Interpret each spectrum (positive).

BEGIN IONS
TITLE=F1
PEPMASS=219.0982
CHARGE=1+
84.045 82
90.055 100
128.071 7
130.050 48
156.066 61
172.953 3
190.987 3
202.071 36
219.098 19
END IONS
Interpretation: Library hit: Gamma-Glutamylalanine; C8H14N2O5; [M+H]+; C(CC(N)C(=O)O)C(=O)NC(C)C(=O)O. Class: Organic acids and derivatives / Carboxylic acids and derivatives. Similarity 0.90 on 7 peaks. Retention time: 31 s.
Fragment ions: 84.045 = C4H6NO+; 90.055 = C3H8NO2+; 128.071 = C6H10NO2+; 130.050 = C5H8NO3+; 156.066 = C7H10NO3+; 202.071 = C8H12NO5+; 219.098 = precursor

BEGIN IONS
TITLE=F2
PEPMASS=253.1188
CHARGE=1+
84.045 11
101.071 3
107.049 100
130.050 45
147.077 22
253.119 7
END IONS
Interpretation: The ion is C12H17N2O4+. Likely class: Carboxylic acids and derivatives. Confidence 1.00. Retention time: 31 s.
Fragment ions: 84.045 = C4H6NO+; 107.049 = C7H7O+; 130.050 = C5H8NO3+; 147.077 = C5H11N2O3+; 253.119 = precursor

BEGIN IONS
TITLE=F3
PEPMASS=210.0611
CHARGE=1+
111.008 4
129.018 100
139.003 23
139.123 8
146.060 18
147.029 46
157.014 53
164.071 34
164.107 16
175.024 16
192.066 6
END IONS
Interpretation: [M+NH4]+, C6H8O7, O=C(O)CC(O)(CC(=O)O)C(=O)O, Citric acid [level 2] Stereochemistry is not determined. (Organic acids and derivatives / Carboxylic acids and derivatives). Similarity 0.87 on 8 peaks. Retention time: 32 s.
Fragment ions: 111.008 = C5H3O3+; 129.018 = C5H5O4+; 147.029 = C5H7O5+; 157.014 = C6H5O5+; 175.024 = C6H7O6+

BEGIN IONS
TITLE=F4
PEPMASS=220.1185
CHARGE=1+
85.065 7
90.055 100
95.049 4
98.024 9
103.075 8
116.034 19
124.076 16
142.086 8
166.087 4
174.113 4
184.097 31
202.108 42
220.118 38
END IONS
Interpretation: [M+H]+ of pantothenic acid (C9H17NO5); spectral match. CC(C)(CO)C(O)C(=O)NCCC(=O)O. (Organooxygen compounds). Retention time: 33 s.
Fragment ions: 85.065 = C5H9O+; 90.055 = C3H8NO2+; 95.049 = C6H7O+; 98.024 = C4H4NO2+; 103.075 = C5H11O2+ (piece *C(O)C(C)(C)CO); 116.034 = C4H6NO3+ (piece *C(=O)NCCC(=O)O); 124.076 = C7H10NO+; 142.086 = C7H12NO2+; 166.087 = C9H12NO2+; 174.113 = C8H16NO3+; 184.097 = C9H14NO3+; 202.108 = C9H16NO4+; 220.118 = precursor

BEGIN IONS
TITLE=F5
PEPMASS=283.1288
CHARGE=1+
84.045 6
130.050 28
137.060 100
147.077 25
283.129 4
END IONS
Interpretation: C13H19N2O5+; most likely C13H18N2O5 as [M+H]+. No structure assigned. Likely class: Carboxylic acids and derivatives. Confidence 1.00. Retention time: 33 s.
Possible structures for C13H18N2O5 [M+H]+ (probability): COc1cc(CNC(CCC(N)=O)C(=O)O)ccc1O: 13%; COc1cc(CNC(=O)CCC(N)C(=O)O)ccc1O (in silico): 6%; something else: 81%
Fragment ions: 84.045 = C4H6NO+; 130.050 = C5H8NO3+; 137.060 = C8H9O2+; 147.077 = C5H11N2O3+; 283.129 = precursor

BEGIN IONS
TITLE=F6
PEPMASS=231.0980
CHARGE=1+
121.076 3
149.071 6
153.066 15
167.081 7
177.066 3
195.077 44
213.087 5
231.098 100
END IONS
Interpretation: C9H15N2O5+; most likely C9H14N2O5 as [M+H]+. No structure assigned. Confidence 0.90. Retention time: 33 s.
Possible structures for C9H14N2O5 [M+H]+ (probability): CC(=O)c1ncc(C(O)C(O)C(O)CO)[nH]1: 42%; OCc1cn2c(n1)C(O)C(O)C(O)C2CO: 9%; something else: 49%
Fragment ions: 121.076 = C7H9N2+; 149.071 = C8H9N2O+; 153.066 = C7H9N2O2+; 167.081 = C8H11N2O2+; 177.066 = C9H9N2O2+; 195.077 = C9H11N2O3+; 213.087 = C9H13N2O4+; 231.098 = precursor

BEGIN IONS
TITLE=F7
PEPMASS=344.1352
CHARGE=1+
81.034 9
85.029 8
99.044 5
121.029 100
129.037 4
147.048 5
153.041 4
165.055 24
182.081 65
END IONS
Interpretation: C15H22NO8+; most likely C15H21NO8 as [M+H]+. No structure assigned. Confidence 0.98. Retention time: 35 s.
Possible structures for C15H21NO8 [M+H]+ (probability): O=C(NCCO)c1ccccc1OC1OC(CO)C(O)C(O)C1O (in silico): 11%; something else: 89%
Fragment ions: 81.034 = C5H5O+; 85.029 = C4H5O2+; 99.044 = C5H7O2+; 121.029 = C7H5O2+; 165.055 = C9H9O3+; 182.081 = C9H12NO3+

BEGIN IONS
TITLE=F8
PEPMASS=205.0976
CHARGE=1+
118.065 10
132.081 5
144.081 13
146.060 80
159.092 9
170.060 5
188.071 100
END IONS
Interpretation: Tryptophan, C11H12N2O2, [M+H]+, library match (level 2). SMILES c1ccc2c(CC(N)C(=O)O)c[nH]c2c1 Ambiguous: O=C(O)CNCc1c[nH]c2ccccc12 fits too. Compound class: Organoheterocyclic compounds / Indoles and derivatives. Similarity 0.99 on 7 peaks. Retention time: 66 s.
Fragment ions: 118.065 = C8H8N+; 132.081 = C9H10N+; 144.081 = C10H10N+; 146.060 = C9H8NO+; 159.092 = C10H11N2+; 170.060 = C11H8NO+; 188.071 = C11H10NO2+

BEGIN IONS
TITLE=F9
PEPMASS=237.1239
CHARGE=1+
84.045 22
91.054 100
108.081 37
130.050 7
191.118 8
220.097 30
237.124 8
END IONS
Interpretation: C12H17N2O3+; most likely C12H16N2O3 as [M+H]+. No structure assigned. Likely class: Carboxylic acids and derivatives. Confidence 0.99. Retention time: 70 s.
Possible structures for C12H16N2O3 [M+H]+ (probability): 2-amino-5-(benzylamino)-5-oxopentanoic acid, NC(CCC(=O)NCc1ccccc1)C(=O)O (in silico): 22%; something else: 78%
Fragment ions: 84.045 = C4H6NO+; 91.054 = C7H7+; 108.081 = C7H10N+; 130.050 = C5H8NO3+; 191.118 = C11H15N2O+; 220.097 = C12H14NO3+; 237.124 = precursor

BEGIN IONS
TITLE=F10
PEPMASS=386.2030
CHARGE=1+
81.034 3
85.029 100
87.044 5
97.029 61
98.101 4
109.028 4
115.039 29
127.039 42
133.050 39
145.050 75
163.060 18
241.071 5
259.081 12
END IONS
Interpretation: C15H32NO10+; most likely C15H28O10 as [M+NH4]+. No structure assigned. Confidence 1.00. Retention time: 89 s.
Possible structures for C15H28O10 [M+NH4]+ (probability): CCCCOC1OC(COC2OCC(O)C(O)C2O)C(O)C(O)C1O (in silico): 7%; CCC(C)OC1OC(COC2OCC(O)C(O)C2O)C(O)C(O)C1O (in silico): 5%; CC(C)COC1OC(COC2OCC(O)C(O)C2O)C(O)C(O)C1O (in silico): 4%; something else: 84%
Fragment ions: 85.029 = C4H5O2+; 87.044 = C4H7O2+; 97.029 = C5H5O2+; 109.028 = C6H5O2+; 115.039 = C5H7O3+; 127.039 = C6H7O3+; 133.050 = C5H9O4+; 145.050 = C6H9O4+; 163.060 = C6H11O5+

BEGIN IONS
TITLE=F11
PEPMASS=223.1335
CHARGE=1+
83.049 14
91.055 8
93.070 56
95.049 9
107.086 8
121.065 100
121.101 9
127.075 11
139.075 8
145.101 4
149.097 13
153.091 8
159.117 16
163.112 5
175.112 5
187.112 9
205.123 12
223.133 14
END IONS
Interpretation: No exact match. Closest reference: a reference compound, CC(=O)CCCCC(=O)CCCCC(=O)O ([M+H-H2O]+ 211.1329), shifted by +12.0000 (+C). That gives C13H19O3+. The link is tentative. Retention time: 89 s.
Fragment ions: 83.049 = C5H7O+; 91.055 = C7H7+; 93.070 = C7H9+; 95.049 = C6H7O+; 107.086 = C8H11+; 121.065 = C8H9O+; 121.101 = C9H13+; 127.075 = C7H11O2+; 139.075 = C8H11O2+; 145.101 = C11H13+; 153.091 = C9H13O2+; 159.117 = C12H15+; 163.112 = C11H15O+; 175.112 = C12H15O+; 187.112 = C13H15O+; 205.123 = C13H17O2+; 223.133 = precursor

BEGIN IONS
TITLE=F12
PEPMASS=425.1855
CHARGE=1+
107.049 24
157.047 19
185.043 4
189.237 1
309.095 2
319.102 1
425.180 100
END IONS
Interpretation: Unknown. Retention time: 89 s.

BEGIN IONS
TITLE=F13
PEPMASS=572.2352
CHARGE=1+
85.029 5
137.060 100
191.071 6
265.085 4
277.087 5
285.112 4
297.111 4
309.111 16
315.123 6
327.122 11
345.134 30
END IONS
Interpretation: C26H38NO13+; most likely C26H34O13 as [M+NH4]+. No structure assigned. Confidence 1.00. Retention time: 100 s.
Possible structures for C26H34O13 [M+NH4]+ (probability): COc1cc(C2OCC(O)(Cc3ccc(OC4OC(CO)C(O)C(O)C4O)c(OC)c3)C2(O)CO)ccc1O: 6%; COc1cc(CC2(O)COC(c3ccc(OC4OC(CO)C(O)C(O)C4O)c(OC)c3)C2(O)CO)ccc1O: 4%; something else: 90%
Fragment ions: 85.029 = C4H5O2+; 137.060 = C8H9O2+; 191.071 = C11H11O3+; 277.087 = C18H13O3+; 285.112 = C17H17O4+; 309.111 = C19H17O4+; 315.123 = C18H19O5+; 345.134 = C19H21O6+

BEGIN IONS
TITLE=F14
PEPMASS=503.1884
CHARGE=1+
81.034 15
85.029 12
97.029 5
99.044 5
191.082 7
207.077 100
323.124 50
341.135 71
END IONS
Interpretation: C21H31N2O12+; most likely C21H30N2O12 as [M+H]+. No structure assigned. Confidence 0.94. Retention time: 100 s.
Fragment ions: 81.034 = C5H5O+; 85.029 = C4H5O2+; 97.029 = C5H5O2+; 99.044 = C5H7O2+; 191.082 = C10H11N2O2+; 207.077 = C10H11N2O3+; 323.124 = C15H19N2O6+; 341.135 = C15H21N2O7+

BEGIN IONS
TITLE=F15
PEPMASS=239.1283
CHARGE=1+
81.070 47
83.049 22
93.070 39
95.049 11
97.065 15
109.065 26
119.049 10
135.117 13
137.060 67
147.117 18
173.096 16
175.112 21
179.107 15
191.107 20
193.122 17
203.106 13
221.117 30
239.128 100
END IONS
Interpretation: The ion is C13H19O4+. Confidence 1.00. Retention time: 101 s.
Fragment ions: 81.070 = C6H9+; 83.049 = C5H7O+; 93.070 = C7H9+; 95.049 = C6H7O+; 97.065 = C6H9O+; 109.065 = C7H9O+; 119.049 = C8H7O+; 135.117 = C10H15+; 137.060 = C8H9O2+; 147.117 = C11H15+; 173.096 = C12H13O+; 175.112 = C12H15O+; 179.107 = C11H15O2+; 191.107 = C12H15O2+; 193.122 = C12H17O2+; 203.106 = C13H15O2+; 221.117 = C13H17O3+; 239.128 = precursor

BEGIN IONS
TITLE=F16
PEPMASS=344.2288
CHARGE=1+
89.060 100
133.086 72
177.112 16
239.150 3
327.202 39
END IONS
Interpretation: C14H30O8, seen as [M+NH4]+; assigned to heptaethylene glycol, OCCOCCOCCOCCOCCOCCOCCO. Likely class: Organooxygen compounds. Confidence 0.96. Retention time: 107 s.
Possible structures for C14H30O8 [M+NH4]+ (probability): heptaethylene glycol, OCCOCCOCCOCCOCCOCCOCCO: 96%; something else: 4%
Fragment ions: 89.060 = C4H9O2+ (piece *CCOCCO); 133.086 = C6H13O3+ (piece *CCOCCOCCO); 177.112 = C8H17O4+ (piece *CCOCCOCCOCCO); 327.202 = C14H31O8+

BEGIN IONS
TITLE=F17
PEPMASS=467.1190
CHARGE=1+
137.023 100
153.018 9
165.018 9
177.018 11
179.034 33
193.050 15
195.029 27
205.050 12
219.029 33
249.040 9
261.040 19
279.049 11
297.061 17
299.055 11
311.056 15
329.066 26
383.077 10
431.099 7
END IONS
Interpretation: C21H23O12+; most likely C21H22O12 as [M+H]+. No structure assigned. Confidence 0.99. Retention time: 111 s.
Fragment ions: 137.023 = C7H5O3+; 153.018 = C7H5O4+; 165.018 = C8H5O4+; 177.018 = C9H5O4+; 179.034 = C9H7O4+; 193.050 = C10H9O4+; 195.029 = C9H7O5+; 205.050 = C11H9O4+; 219.029 = C11H7O5+; 249.040 = C12H9O6+; 261.040 = C13H9O6+; 279.049 = C13H11O7+; 297.061 = C13H13O8+; 299.055 = C16H11O6+; 329.066 = C17H13O7+; 383.077 = C20H15O8+; 431.099 = C21H19O10+

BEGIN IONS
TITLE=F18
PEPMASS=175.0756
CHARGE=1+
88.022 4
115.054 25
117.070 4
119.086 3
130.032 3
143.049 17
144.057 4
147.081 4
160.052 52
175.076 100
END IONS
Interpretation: The ion is C11H11O2+. Confidence 1.00. Retention time: 112 s.
Fragment ions: 115.054 = C9H7+; 117.070 = C9H9+; 119.086 = C9H11+; 143.049 = C10H7O+; 147.081 = C10H11O+; 160.052 = C10H8O2+•; 175.076 = precursor

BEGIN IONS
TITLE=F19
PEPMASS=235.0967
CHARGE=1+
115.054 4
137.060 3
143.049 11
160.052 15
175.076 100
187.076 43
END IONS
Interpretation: The ion is C13H15O4+. Confidence 1.00. Retention time: 113 s.
Fragment ions: 143.049 = C10H7O+; 160.052 = C10H8O2+•; 175.076 = C11H11O2+; 187.076 = C12H11O2+

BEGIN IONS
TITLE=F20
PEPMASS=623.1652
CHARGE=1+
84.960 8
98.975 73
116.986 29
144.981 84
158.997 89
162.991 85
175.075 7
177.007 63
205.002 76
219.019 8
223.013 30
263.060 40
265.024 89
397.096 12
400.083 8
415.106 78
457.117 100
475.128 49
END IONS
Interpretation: No annotation. Retention time: 113 s.

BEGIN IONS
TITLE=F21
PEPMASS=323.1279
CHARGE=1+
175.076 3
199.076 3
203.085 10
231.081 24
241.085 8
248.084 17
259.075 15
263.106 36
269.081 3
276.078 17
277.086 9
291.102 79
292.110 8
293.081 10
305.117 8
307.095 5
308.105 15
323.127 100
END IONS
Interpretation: The ion is C20H19O4+. Confidence 1.00. Retention time: 113 s.
Fragment ions: 203.085 = C16H11+; 231.081 = C17H11O+; 241.085 = C15H13O3+; 248.084 = C17H12O2+•; 259.075 = C18H11O2+; 263.106 = C18H15O2+; 276.078 = C18H12O3+•; 277.086 = C18H13O3+; 291.102 = C19H15O3+; 292.110 = C19H16O3+•; 293.081 = C18H13O4+; 305.117 = C20H17O3+; 308.105 = C19H16O4+•; 323.127 = precursor

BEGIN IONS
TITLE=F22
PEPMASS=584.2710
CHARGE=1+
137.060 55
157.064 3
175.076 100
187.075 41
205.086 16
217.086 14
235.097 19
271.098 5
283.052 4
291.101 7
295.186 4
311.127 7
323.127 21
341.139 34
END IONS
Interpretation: C28H42NO12+; most likely C28H38O12 as [M+NH4]+. No structure assigned. Likely class: Lignan glycosides. Confidence 0.95. Retention time: 115 s.
Fragment ions: 137.060 = C8H9O2+; 175.076 = C11H11O2+; 187.075 = C12H11O2+; 205.086 = C12H13O3+; 217.086 = C13H13O3+; 235.097 = C13H15O4+; 291.101 = C19H15O3+; 311.127 = C19H19O4+

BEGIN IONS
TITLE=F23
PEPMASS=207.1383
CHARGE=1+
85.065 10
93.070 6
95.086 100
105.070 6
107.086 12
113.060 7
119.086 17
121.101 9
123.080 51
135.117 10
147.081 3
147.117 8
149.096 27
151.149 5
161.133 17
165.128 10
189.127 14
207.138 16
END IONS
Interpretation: The ion is C13H19O2+. Confidence 1.00. Retention time: 115 s.
Fragment ions: 85.065 = C5H9O+; 93.070 = C7H9+; 95.086 = C7H11+; 105.070 = C8H9+; 107.086 = C8H11+; 113.060 = C6H9O2+; 119.086 = C9H11+; 121.101 = C9H13+; 123.080 = C8H11O+; 135.117 = C10H15+; 147.117 = C11H15+; 149.096 = C10H13O+; 151.149 = C11H19+; 161.133 = C12H17+; 165.128 = C11H17O+; 189.127 = C13H17O+; 207.138 = precursor

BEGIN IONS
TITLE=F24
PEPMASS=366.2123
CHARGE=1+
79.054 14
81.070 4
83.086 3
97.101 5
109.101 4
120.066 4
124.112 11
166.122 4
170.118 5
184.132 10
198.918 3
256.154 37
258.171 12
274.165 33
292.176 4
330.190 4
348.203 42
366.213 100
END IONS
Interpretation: C16H32NO8+; most likely C16H31NO8 as [M+H]+. No structure assigned. Confidence 0.80. Retention time: 116 s.
Fragment ions: 79.054 = C6H7+; 81.070 = C6H9+; 83.086 = C6H11+; 97.101 = C7H13+; 109.101 = C8H13+; 120.066 = C4H10NO3+; 124.112 = C8H14N+; 166.122 = C10H16NO+; 170.118 = C9H16NO2+; 256.154 = C13H22NO4+; 258.171 = C13H24NO4+; 274.165 = C13H24NO5+; 292.176 = C13H26NO6+; 330.190 = C16H28NO6+; 348.203 = C16H30NO7+; 366.213 = precursor

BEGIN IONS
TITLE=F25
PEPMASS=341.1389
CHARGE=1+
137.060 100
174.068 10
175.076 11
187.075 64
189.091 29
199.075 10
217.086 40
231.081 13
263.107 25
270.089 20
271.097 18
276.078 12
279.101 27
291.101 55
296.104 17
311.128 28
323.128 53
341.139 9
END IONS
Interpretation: The ion is C20H21O5+. Confidence 1.00. Retention time: 116 s.
Fragment ions: 137.060 = C8H9O2+; 175.076 = C11H11O2+; 187.075 = C12H11O2+; 189.091 = C12H13O2+; 199.075 = C13H11O2+; 217.086 = C13H13O3+; 231.081 = C17H11O+; 263.107 = C18H15O2+; 270.089 = C16H14O4+•; 271.097 = C16H15O4+; 276.078 = C18H12O3+•; 279.101 = C18H15O3+; 291.101 = C19H15O3+; 296.104 = C18H16O4+•; 311.128 = C19H19O4+; 323.128 = C20H19O4+; 341.139 = precursor

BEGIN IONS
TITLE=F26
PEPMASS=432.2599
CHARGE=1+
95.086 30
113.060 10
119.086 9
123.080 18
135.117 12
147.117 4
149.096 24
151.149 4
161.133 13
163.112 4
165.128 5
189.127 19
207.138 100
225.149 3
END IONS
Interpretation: C21H38NO8+; most likely C21H34O8 as [M+NH4]+. No structure assigned. Confidence 0.95. Retention time: 116 s.
Fragment ions: 95.086 = C7H11+; 113.060 = C6H9O2+; 119.086 = C9H11+; 123.080 = C8H11O+; 135.117 = C10H15+; 149.096 = C10H13O+; 151.149 = C11H19+; 161.133 = C12H17+; 163.112 = C11H15O+; 165.128 = C11H17O+; 189.127 = C13H17O+; 207.138 = C13H19O2+

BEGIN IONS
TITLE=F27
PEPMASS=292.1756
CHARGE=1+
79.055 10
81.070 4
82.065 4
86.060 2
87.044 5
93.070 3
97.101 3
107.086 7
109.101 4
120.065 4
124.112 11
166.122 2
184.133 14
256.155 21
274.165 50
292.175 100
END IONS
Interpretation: The ion is C13H26NO6+. Confidence 0.99. Retention time: 116 s.
Possible structures for C13H25NO6 [M+H]+ (probability): O=C(O)CCCCCCCC(=O)NC(CO)(CO)CO (in silico): 7%; O=C(O)CCCCCCCC(=O)NCC(O)C(O)CO (in silico): 3%; something else: 90%
Fragment ions: 79.055 = C6H7+; 81.070 = C6H9+; 82.065 = C5H8N+; 87.044 = C4H7O2+; 93.070 = C7H9+; 97.101 = C7H13+; 107.086 = C8H11+; 109.101 = C8H13+; 120.065 = C4H10NO3+; 124.112 = C8H14N+; 184.133 = C10H18NO2+; 256.155 = C13H22NO4+; 274.165 = C13H24NO5+; 292.175 = precursor

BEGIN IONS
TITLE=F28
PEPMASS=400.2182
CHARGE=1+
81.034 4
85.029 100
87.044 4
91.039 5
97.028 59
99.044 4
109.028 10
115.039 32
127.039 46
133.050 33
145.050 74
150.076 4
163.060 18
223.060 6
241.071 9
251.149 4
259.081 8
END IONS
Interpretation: C16H34NO10+; most likely C16H30O10 as [M+NH4]+. No structure assigned. Likely class: Fatty Acyls. Confidence 1.00. Retention time: 117 s.
Possible structures for C16H30O10 [M+NH4]+ (probability): CC(C)CCOC1OC(COC2OCC(O)C(O)C2O)C(O)C(O)C1O: 13%; CCCCCOC1OC(COC2OCC(O)C(O)C2O)C(O)C(O)C1O (in silico): 7%; something else: 80%
Fragment ions: 85.029 = C4H5O2+; 91.039 = C3H7O3+; 97.028 = C5H5O2+; 99.044 = C5H7O2+; 109.028 = C6H5O2+; 115.039 = C5H7O3+; 127.039 = C6H7O3+; 133.050 = C5H9O4+; 145.050 = C6H9O4+; 163.060 = C6H11O5+

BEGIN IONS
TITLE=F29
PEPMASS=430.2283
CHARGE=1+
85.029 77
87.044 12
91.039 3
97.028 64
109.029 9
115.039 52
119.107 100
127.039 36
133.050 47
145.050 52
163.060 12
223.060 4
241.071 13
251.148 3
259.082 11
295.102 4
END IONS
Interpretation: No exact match. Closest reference: 3-Hexenylvicianoside, CCC=CCCOC1OC(COC2OCC(O)C(O)C2O)C(O)C(O)C1O ([M+NH4]+ 412.2177), shifted by +18.0106 (+H2O). That gives C17H36NO11+. The link is tentative. Retention time: 119 s.
Fragment ions: 85.029 = C4H5O2+; 87.044 = C4H7O2+; 91.039 = C3H7O3+; 97.028 = C5H5O2+; 109.029 = C6H5O2+; 115.039 = C5H7O3+; 119.107 = C6H15O2+; 127.039 = C6H7O3+; 133.050 = C5H9O4+; 145.050 = C6H9O4+; 163.060 = C6H11O5+; 223.060 = C11H11O5+; 251.148 = C11H23O6+

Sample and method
Sample origin: Cucumis melo
Acquired on: Q Exactive
Sample: treatment: Bacillus FZB42; material: stem 2
Dataset: bacterized plants
